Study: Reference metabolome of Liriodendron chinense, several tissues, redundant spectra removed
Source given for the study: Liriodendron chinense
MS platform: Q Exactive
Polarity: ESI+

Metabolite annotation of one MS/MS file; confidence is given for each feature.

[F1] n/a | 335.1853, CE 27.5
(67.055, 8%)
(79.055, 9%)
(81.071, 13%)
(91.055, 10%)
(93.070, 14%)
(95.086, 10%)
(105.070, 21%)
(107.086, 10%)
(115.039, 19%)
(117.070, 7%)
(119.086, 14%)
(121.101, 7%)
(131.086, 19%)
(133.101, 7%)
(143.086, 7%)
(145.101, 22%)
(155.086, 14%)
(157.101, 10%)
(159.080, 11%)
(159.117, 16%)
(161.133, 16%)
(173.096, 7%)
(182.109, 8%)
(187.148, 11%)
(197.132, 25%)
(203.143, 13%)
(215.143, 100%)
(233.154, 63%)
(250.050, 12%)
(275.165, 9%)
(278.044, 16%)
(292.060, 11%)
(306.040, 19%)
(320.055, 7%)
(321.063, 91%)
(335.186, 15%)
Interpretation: Ion formula C19H27O5+; adduct and structure open. Confidence 1.00.

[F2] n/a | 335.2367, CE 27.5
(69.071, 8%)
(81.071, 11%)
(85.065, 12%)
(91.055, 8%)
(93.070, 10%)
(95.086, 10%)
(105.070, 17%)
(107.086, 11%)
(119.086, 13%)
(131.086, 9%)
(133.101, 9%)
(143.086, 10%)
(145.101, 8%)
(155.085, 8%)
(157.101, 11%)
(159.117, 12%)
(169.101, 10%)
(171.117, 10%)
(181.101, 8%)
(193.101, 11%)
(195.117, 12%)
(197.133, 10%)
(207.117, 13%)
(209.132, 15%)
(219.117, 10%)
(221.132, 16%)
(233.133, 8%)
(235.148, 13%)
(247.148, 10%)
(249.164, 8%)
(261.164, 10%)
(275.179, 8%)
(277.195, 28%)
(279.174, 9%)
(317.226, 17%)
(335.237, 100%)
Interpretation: Best ion formula, uncertain: C24H31O+. Confidence 0.77.

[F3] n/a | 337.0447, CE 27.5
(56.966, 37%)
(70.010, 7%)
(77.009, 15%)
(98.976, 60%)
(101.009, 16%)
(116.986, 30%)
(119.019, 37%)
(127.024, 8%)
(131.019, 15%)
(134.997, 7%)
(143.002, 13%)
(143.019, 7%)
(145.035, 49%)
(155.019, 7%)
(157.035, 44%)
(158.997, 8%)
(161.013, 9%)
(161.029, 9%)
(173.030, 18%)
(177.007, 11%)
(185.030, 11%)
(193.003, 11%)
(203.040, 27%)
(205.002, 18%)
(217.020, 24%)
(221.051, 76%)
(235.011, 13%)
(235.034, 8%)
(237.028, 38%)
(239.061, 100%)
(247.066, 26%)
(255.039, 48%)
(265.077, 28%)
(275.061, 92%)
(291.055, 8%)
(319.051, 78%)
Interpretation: Unknown.

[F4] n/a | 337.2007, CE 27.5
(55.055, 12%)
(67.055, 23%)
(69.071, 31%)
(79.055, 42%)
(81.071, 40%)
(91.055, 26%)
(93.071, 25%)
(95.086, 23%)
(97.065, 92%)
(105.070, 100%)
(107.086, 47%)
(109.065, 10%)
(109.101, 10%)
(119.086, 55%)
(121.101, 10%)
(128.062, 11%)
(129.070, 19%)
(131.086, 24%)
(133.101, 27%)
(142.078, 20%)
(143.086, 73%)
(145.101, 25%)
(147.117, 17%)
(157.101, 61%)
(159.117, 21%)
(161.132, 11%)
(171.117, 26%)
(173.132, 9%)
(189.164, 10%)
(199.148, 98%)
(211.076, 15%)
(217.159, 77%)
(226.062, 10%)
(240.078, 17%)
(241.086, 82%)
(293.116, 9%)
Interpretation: Ion formula C19H29O5+; adduct and structure open. Confidence 1.00.

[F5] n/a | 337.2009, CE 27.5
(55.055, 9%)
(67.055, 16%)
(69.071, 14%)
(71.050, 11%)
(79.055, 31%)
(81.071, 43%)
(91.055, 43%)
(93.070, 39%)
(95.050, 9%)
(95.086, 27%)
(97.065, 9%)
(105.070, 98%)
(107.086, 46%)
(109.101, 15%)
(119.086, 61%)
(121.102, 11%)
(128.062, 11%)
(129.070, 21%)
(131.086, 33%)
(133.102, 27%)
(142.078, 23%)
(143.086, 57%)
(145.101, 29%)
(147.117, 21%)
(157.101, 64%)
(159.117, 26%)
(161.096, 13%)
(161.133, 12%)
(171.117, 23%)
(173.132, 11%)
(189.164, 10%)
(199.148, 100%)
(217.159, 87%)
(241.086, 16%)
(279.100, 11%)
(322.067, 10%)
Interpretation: C19H29O5+; most likely C19H28O5 as [M+H]+. No structure assigned. Confidence 0.71.
